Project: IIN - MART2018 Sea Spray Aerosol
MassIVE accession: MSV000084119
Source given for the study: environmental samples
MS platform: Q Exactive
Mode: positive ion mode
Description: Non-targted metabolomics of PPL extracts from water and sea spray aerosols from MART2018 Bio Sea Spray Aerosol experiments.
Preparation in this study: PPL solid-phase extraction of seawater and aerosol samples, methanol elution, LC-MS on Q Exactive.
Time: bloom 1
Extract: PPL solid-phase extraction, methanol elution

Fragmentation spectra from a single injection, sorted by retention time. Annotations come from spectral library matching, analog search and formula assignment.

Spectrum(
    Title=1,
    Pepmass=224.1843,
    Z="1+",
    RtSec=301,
    peakList=[(83.0852,6,"C6H11+"),(89.0592,100,"C4H9O2+ from *CCOCCO"),(98.9836,2),(101.0955,17,"C6H13O+ from *CCOCCCC"),(107.0696,5,"C4H11O3+ from *OCCOCCO"),(133.0851,35),(145.1214,16,"C8H17O2+ from *CCOCCOCCCC"),(151.0956,40,"C6H15O4+ from *OCCOCCOCCO"),(207.1579,42,"C10H23O4+ (loss of NH3)")]
)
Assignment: C10H22O4, seen as [M+NH4]+; assigned to Triethylene glycol monobutyl ether, CCCCOCCOCCOCCO. Likely class: Organooxygen compounds.
Ranked candidates for C10H22O4 [M+NH4]+: Triethylene glycol monobutyl ether, CCCCOCCOCCOCCO (0.96); other (0.04)

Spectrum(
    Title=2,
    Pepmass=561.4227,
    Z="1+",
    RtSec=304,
    peakList=[(81.0695,1,"C6H9+"),(93.0692,1,"C7H9+"),(95.0851,1,"C7H11+"),(96.0802,2,"C6H10N+"),(105.0693,1),(107.0848,1,"C8H11+"),(109.1002,1),(119.0847,1,"C9H11+"),(122.0955,1,"C8H12N+"),(124.1113,1,"C8H14N+"),(133.1005,1,"C10H13+"),(140.1061,1,"C8H14NO+"),(153.1137,1),(166.1216,1,"C10H16NO+"),(246.2201,6,"C17H28N+"),(262.2148,1,"C17H28NO+"),(264.2305,15,"C17H30NO+"),(280.1891,1,"C16H26NO3+"),(508.3746,1,"C33H50NO3+ (loss of 2 H2O + NH3)"),(525.4018,3,"C33H53N2O3+ (loss of 2 H2O)"),(526.3857,9,"C33H52NO4+ (loss of H2O + NH3)"),(543.4123,14,"C33H55N2O4+ (loss of H2O)"),(544.3965,2,"C33H54NO5+ (loss of NH3)"),(561.4229,100,"C33H57N2O5+ precursor")]
)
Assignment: Ion formula C33H57N2O5+; adduct and structure open.

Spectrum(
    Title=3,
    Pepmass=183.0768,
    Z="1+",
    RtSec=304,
    peakList=[(98.9834,100,"H4O4P+ (loss of C6H12)"),(113.9628,2),(127.0145,43,"C2H8O4P+ (loss of C4H8)"),(155.0456,15,"C4H12O4P+ (loss of C2H4)"),(183.0768,2,"C6H16O4P+ precursor")]
)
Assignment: C6H15O4P, seen as [M+H]+; assigned to Triethyl phosphate, CCOP(=O)(OCC)OCC.
Ranked candidates for C6H15O4P [M+H]+: Triethyl phosphate, CCOP(=O)(OCC)OCC (0.98); other (0.02)

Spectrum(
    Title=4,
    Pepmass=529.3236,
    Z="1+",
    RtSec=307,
    peakList=[(79.0539,3,"C6H7+"),(81.0695,3,"C6H9+"),(87.0437,4,"C4H7O2+"),(89.0593,25),(93.0694,6,"C7H9+"),(95.0485,3,"C6H7O+"),(95.0850,3,"C7H11+"),(96.0803,5,"C6H10N+"),(98.0959,3,"C6H12N+"),(101.0593,3,"C5H9O2+"),(105.0695,3,"C8H9+"),(107.0849,6,"C8H11+"),(122.0957,3,"C8H12N+"),(124.1114,10,"C8H14N+"),(133.0852,10),(135.0795,3,"C9H11O+"),(145.1004,3,"C11H13+"),(208.0959,3,"C11H14NO3+"),(222.2207,3,"C15H28N+"),(308.2205,10,"C18H30NO3+"),(349.1806,3),(393.2074,4),(437.2317,4),(452.2768,12,"C28H38NO4+ (loss of C2H7NO2)"),(470.2875,26,"C28H40NO5+ (loss of C2H5NO)"),(481.2584,3),(511.3155,7),(529.3255,100,"C30H45N2O6+ precursor")]
)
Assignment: The ion is best explained as C30H45N2O6+.

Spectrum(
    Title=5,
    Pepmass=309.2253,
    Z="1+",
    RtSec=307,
    peakList=[(93.0693,2),(95.0485,2),(99.0798,6,"C6H11O+"),(101.0956,2),(115.0746,4),(117.0903,100,"C6H13O2+"),(121.1005,3),(127.0746,2),(151.0744,2),(167.1056,11,"C10H15O2+"),(175.1318,16,"C9H19O3+"),(193.1421,4),(227.0575,14),(245.0681,55),(263.0787,34),(268.0840,5),(309.2247,4,"C15H33O6+ precursor")]
)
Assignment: Likely formula C15H32O6 ([M+H]+, ion C15H33O6+).
Ranked candidates for C15H32O6 [M+H]+: OCCCOCCCOCCCOCCCOCCCO (0.09); PPG (5), CC(O)COC(C)COC(C)COC(C)COC(C)CO (0.06); other (0.85)

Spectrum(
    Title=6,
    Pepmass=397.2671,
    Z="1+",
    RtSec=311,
    peakList=[(81.0693,2),(85.0640,1),(89.0590,1),(93.0693,2),(95.0486,2),(95.0850,2),(98.0958,5,"C6H12N+"),(105.0691,2),(107.0850,2),(109.1003,2),(114.0908,2),(119.0848,2),(121.1001,1),(133.1001,1),(147.1126,1),(152.1424,2),(163.1105,1),(182.1527,5,"C11H20NO+"),(210.1478,2),(244.2047,5,"C17H26N+"),(261.2305,3,"C17H29N2+"),(262.2152,4,"C17H28NO+"),(279.2414,62,"C17H31N2O+"),(297.2519,34,"C17H33N2O2+"),(361.2449,2),(379.1761,2),(379.2572,15,"C21H35N2O4+ (loss of H2O)"),(397.2679,100,"C21H37N2O5+ precursor")]
)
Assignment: Likely formula C21H36N2O5 ([M+H]+, ion C21H37N2O5+).

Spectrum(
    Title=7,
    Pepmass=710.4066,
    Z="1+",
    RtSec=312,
    peakList=[(81.0695,24,"C6H9+"),(88.0388,28,"C3H6NO2+"),(91.0538,14,"C7H7+"),(93.0693,65,"C7H9+"),(94.0645,48,"C6H8N+"),(95.0486,28,"C6H7O+"),(95.0850,10,"C7H11+"),(105.0692,19,"C8H9+"),(107.0849,14,"C8H11+"),(109.0641,16,"C7H9O+"),(111.0434,19,"C6H7O2+"),(111.0797,13,"C7H11O+"),(119.0849,17,"C9H11+"),(121.0642,13,"C8H9O+"),(139.0744,32,"C8H11O2+"),(147.1159,36,"C11H15+"),(157.0852,17,"C8H13O3+"),(157.1005,9,"C12H13+"),(165.1263,22,"C11H17O+"),(172.0958,14,"C8H14NO3+"),(175.1107,43,"C12H15O+"),(193.1211,15,"C12H17O2+"),(349.1985,14,"C20H29O5+"),(551.3332,11,"C34H47O6+"),(656.3757,55,"C37H54NO9+ (loss of 3 H2O)"),(674.3857,66,"C37H56NO10+ (loss of 2 H2O)"),(692.3962,70,"C37H58NO11+ (loss of H2O)"),(710.4068,100,"C37H60NO12+ precursor")]
)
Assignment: Ion formula C37H60NO12+; adduct and structure open.

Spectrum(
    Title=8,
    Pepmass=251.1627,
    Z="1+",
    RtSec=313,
    peakList=[(81.0695,2),(83.0488,4,"C5H7O+"),(93.0693,8,"C7H9+"),(95.0848,2),(107.0848,2),(111.0433,9,"C6H7O2+"),(121.1004,22,"C9H13+"),(139.1108,2),(149.0952,13,"C10H13O+"),(167.1056,100,"C10H15O2+ (loss of C5H8O)"),(251.1624,9,"C15H23O3+ precursor")]
)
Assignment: Ion formula C15H23O3+; adduct and structure open.

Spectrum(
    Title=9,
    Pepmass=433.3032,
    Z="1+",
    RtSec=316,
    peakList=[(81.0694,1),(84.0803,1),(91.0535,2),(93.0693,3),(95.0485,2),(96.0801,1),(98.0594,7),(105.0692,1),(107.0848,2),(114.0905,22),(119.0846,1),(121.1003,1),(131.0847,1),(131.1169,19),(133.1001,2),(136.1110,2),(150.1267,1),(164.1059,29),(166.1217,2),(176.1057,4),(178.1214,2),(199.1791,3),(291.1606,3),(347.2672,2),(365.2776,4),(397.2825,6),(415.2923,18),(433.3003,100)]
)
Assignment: Not annotated.

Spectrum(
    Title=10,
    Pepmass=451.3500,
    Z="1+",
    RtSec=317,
    peakList=[(81.0694,13,"C6H9+"),(83.0487,3),(84.0803,6,"C5H10N+"),(85.0643,5,"C5H9O+"),(88.0751,13,"C4H10NO+"),(93.0692,9,"C7H9+"),(95.0849,7,"C7H11+"),(105.0691,7,"C8H9+"),(107.0847,9,"C8H11+"),(109.1004,8,"C8H13+"),(112.0749,9,"C6H10NO+"),(114.0905,46,"C6H12NO+"),(119.0846,7,"C9H11+"),(121.1003,7,"C9H13+"),(130.0853,19,"C6H12NO2+"),(131.0846,5,"C10H11+"),(131.1170,7,"C6H15N2O+"),(133.1001,6,"C10H13+"),(138.1267,4,"C9H16N+"),(145.1002,9,"C11H13+"),(147.1117,100,"C6H15N2O2+"),(159.1149,8,"C12H15+"),(197.1634,15,"C11H21N2O+"),(201.1622,5,"C15H21+"),(215.1740,90,"C11H23N2O2+"),(365.2772,8,"C21H37N2O3+ (loss of C5H10O)"),(383.2893,6),(451.3508,41,"C26H47N2O4+ precursor")]
)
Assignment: Tentative composition C26H47N2O4+.

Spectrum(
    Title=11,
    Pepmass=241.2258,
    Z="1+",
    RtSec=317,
    peakList=[(81.0695,3),(84.0803,5,"C5H10N+"),(88.0752,100,"C4H10NO+"),(93.0693,3),(100.0750,4),(102.0906,40,"C5H12NO+"),(107.0848,3),(111.0434,5),(121.0639,2),(123.0797,3),(123.1158,2),(138.1268,2),(140.1421,3),(147.0796,2),(149.0589,4),(155.1533,5,"C9H19N2+ (loss of C5H10O)"),(156.1373,31,"C9H18NO+ (loss of C5H11N)"),(163.0740,2),(163.1110,3),(165.0898,6),(170.1528,53,"C10H20NO+ (loss of C4H9N)"),(172.1558,12),(173.1636,13,"C9H21N2O+ (loss of C5H8)"),(191.0690,5),(205.1210,4),(207.1001,9),(223.1312,4),(241.2258,39,"C14H29N2O+ precursor")]
)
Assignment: Ion formula C14H29N2O+; adduct and structure open.

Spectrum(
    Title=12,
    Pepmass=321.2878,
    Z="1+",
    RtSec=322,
    peakList=[(84.0802,10,"C5H10N+"),(98.0593,7,"C5H8NO+"),(100.0749,56,"C5H10NO+"),(117.1013,100,"C5H13N2O+"),(129.1012,18,"C6H13N2O+"),(138.1266,3),(183.1478,19,"C10H19N2O+"),(185.1635,36,"C10H21N2O+"),(197.1633,5,"C11H21N2O+"),(251.2099,13,"C15H27N2O+ (loss of C5H10)"),(253.2256,59,"C15H29N2O+ (loss of C5H8)"),(321.2878,57,"C20H37N2O+ precursor")]
)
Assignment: Tentative composition C20H37N2O+.

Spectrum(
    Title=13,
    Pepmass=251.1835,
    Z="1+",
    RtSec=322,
    peakList=[(83.0851,4,"C6H11+"),(89.0591,100,"C4H9O2+"),(101.0954,12,"C6H13O+"),(107.0695,5,"C4H11O3+"),(107.0847,3),(109.0640,2),(121.1003,2),(125.0589,3),(133.0849,28,"C6H13O3+"),(145.1212,12,"C8H17O2+"),(151.0952,3,"C6H15O4+"),(163.1105,5),(167.1055,6),(177.1110,5,"C8H17O4+ (loss of C4H10O)"),(195.0638,4),(195.1211,9,"C8H19O5+ (loss of C4H8)"),(233.1158,3),(251.1839,11,"C12H27O5+ precursor")]
)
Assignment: C12H26O5, [M+H]+: Tetraethyleneglycol monobutyl ether or an isomer (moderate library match). C(C)CCOCCOCCOCCOCCO

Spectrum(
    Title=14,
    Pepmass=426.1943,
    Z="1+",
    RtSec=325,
    peakList=[(91.0537,2),(96.0801,6),(113.0590,5,"C6H9O2+"),(117.0538,81,"C5H9O3+"),(154.0852,3),(159.0642,100,"C7H11O4+"),(173.0799,5,"C8H13O4+"),(191.0903,2),(233.1005,14,"C10H17O6+"),(275.1107,31,"C12H19O7+"),(349.1474,4),(391.1577,10,"C17H27O10+ (loss of H2O + NH3)"),(408.2275,83)]
)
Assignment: Likely formula C17H28O11 ([M+NH4]+, ion C17H32NO11+).

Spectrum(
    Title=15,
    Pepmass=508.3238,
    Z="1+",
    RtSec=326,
    peakList=[(81.0331,1),(81.0695,2),(82.0646,1),(91.0537,1),(93.0693,3,"C7H9+"),(109.0640,1),(110.0957,58,"C7H12N+"),(150.1268,2),(416.3131,5,"C26H42NO3+ (loss of C2H4O4)"),(434.3236,11,"C26H44NO4+ (loss of C2H2O3)"),(454.2917,2),(462.3188,1),(472.3027,16,"C28H42NO5+ (loss of 2 H2O)"),(490.3132,54,"C28H44NO6+ (loss of H2O)"),(508.3235,100,"C28H46NO7+ precursor")]
)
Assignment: Ion formula C28H46NO7+; adduct and structure open.

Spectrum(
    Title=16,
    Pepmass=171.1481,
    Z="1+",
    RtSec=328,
    peakList=[(83.0851,11,"C6H11+ (loss of C3H8N2O)"),(89.0704,69,"C3H9N2O+ (loss of C6H10)"),(109.1005,3,"C8H13+ (loss of CH6N2O)"),(111.0433,6),(153.0900,3),(154.1216,13,"C9H16NO+ (loss of NH3)"),(171.1480,100,"C9H19N2O+ precursor")]
)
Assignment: Likely formula C9H18N2O ([M+H]+, ion C9H19N2O+).
Ranked candidates for C9H18N2O [M+H]+: 2-amino-N-cyclohexylpropanamide, CC(N)C(=O)NC1CCCCC1 (0.09); 3-amino-N-cyclohexylpropanamide, NCCC(=O)NC1CCCCC1 (0.05); 3-(cyclohexylamino)propanamide, NC(=O)CCNC1CCCCC1 (0.04); other (0.82)

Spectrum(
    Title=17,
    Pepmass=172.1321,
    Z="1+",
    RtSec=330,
    peakList=[(81.0694,5,"C6H9+ (loss of C3H9NO2)"),(83.0850,4,"C6H11+ (loss of C3H7NO2)"),(85.0642,2),(91.0535,3),(93.0691,3),(95.0847,7,"C7H11+ (loss of C2H7NO2)"),(109.1003,100,"C8H13+ (loss of CH5NO2)"),(111.0794,4),(119.0845,8,"C9H11+ (loss of 2 H2O + NH3)"),(137.0950,6,"C9H13O+ (loss of H2O + NH3)"),(148.9758,2),(155.1054,14,"C9H15O2+ (loss of NH3)"),(172.1319,3,"C9H18NO2+ precursor")]
)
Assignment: Ion formula C9H18NO2+; adduct and structure open.

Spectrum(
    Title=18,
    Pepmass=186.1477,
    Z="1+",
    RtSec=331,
    peakList=[(79.0539,4),(81.0695,5,"C6H9+"),(83.0851,2),(85.1007,4,"C6H13+"),(86.0595,2),(91.0537,23,"C7H7+ (loss of C3H13NO2)"),(93.0693,21,"C7H9+ (loss of C3H11NO2)"),(95.0486,4),(95.0849,71,"C7H11+ (loss of C3H9NO2)"),(100.0750,5,"C5H10NO+ (loss of C5H10O)"),(109.0642,2),(109.1005,76,"C8H13+ (loss of C2H7NO2)"),(111.0798,2),(112.0750,3),(112.1114,6,"C7H14N+ (loss of C3H6O2)"),(119.0848,49,"C9H11+ (loss of CH9NO2)"),(124.1112,3),(134.0956,16,"C9H12N+ (loss of CH8O2)"),(136.1113,9,"C9H14N+ (loss of CH6O2)"),(137.0952,91,"C9H13O+ (loss of CH7NO)"),(138.0799,23),(154.1217,35,"C9H16NO+ (loss of CH4O)"),(166.1111,8),(169.1212,3),(186.1477,100,"C10H20NO2+ precursor")]
)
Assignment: Ion formula C10H20NO2+; adduct and structure open.

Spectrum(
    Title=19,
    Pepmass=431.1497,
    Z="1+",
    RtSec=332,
    peakList=[(113.0589,1),(117.0538,10,"C5H9O3+"),(191.0899,1),(233.1003,2),(311.1078,2),(371.1290,72,"C15H24NaO9+ (loss of C2H4O2)"),(431.1497,100,"C17H28NaO11+ precursor")]
)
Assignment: Likely formula C17H28O11 ([M+Na]+, ion C17H28NaO11+).
Ranked candidates for C17H28O11 [M+Na]+: CC(=O)OCC(COCC(CO)OCC(COC(C)=O)OC(C)=O)OC(C)=O (0.20); CC(=O)OCC(COCC(O)COCC(COC(C)=O)OC(C)=O)OC(C)=O (in silico) (0.13); CC(=O)OCC(COCC(CO)OC(C)=O)OCC(COC(C)=O)OC(C)=O (0.09); other (0.58)

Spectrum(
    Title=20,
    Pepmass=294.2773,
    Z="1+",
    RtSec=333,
    peakList=[(81.0695,1),(84.0804,8,"C5H10N+"),(88.0752,4,"C4H10NO+"),(90.0544,1),(90.0908,21,"C4H12NO+"),(98.0958,3,"C6H12N+"),(102.0907,20,"C5H12NO+"),(138.1269,2,"C9H16N+"),(142.1219,1),(156.1374,35,"C9H18NO+"),(157.1453,2),(158.1530,20,"C9H20NO+"),(159.1157,1),(166.1580,15,"C11H20N+"),(170.1529,15,"C10H20NO+"),(217.1574,3),(222.2198,1),(223.2239,2),(224.1996,40,"C14H26NO+ (loss of C5H10)"),(226.2153,49,"C14H28NO+ (loss of C5H8)"),(276.1956,1),(294.2771,100,"C19H36NO+ precursor")]
)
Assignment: Ion formula C19H36NO+; adduct and structure open.

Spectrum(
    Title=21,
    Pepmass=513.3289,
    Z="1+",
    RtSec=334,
    peakList=[(79.0539,4),(81.0695,4),(89.0592,9),(91.0537,10,"C7H7+"),(93.0693,100,"C7H9+"),(95.0486,3),(95.0849,8,"C7H11+"),(96.0802,9,"C6H10N+"),(105.0693,6,"C8H9+"),(107.0849,16,"C8H11+"),(119.0848,6,"C9H11+"),(122.0956,48,"C8H12N+"),(124.1113,16,"C8H14N+"),(131.0847,4),(133.0851,5),(133.1004,5,"C10H13+"),(135.1158,3),(143.0845,3),(145.1002,5,"C11H13+"),(157.1003,3),(159.1160,4),(164.1060,17,"C10H14NO+"),(171.1157,3),(182.0803,3),(208.0956,80,"C11H14NO3+"),(308.1472,7,"C16H22NO5+"),(478.2928,5,"C30H40NO4+ (loss of H2O + NH3)"),(496.3032,5,"C30H42NO5+ (loss of NH3)")]
)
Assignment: Tentative composition C30H45N2O5+.

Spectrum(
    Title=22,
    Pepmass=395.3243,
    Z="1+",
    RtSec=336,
    peakList=[(81.0695,8,"C6H9+"),(84.0803,5,"C5H10N+"),(85.0643,2),(87.0911,3),(88.0751,12,"C4H10NO+"),(93.0693,3),(95.0848,37,"C7H11+"),(100.0749,2),(107.0848,4,"C8H11+"),(112.0748,8,"C6H10NO+"),(113.1065,3),(114.0905,38,"C6H12NO+"),(130.0853,17,"C6H12NO2+"),(138.1268,6,"C9H16N+"),(141.1012,38,"C7H13N2O+"),(147.1117,100,"C6H15N2O2+"),(159.1117,5,"C7H15N2O2+"),(171.1115,4,"C8H15N2O2+"),(197.1634,12,"C11H21N2O+"),(215.1740,73,"C11H23N2O2+"),(225.1581,8,"C12H21N2O2+"),(227.1738,14,"C12H23N2O2+"),(295.2358,9,"C17H31N2O2+"),(309.2518,2),(325.2463,3),(327.2621,28,"C18H35N2O3+ (loss of C5H8)"),(395.3242,46,"C23H43N2O3+ precursor")]
)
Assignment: Ion formula C23H43N2O3+; adduct and structure open.
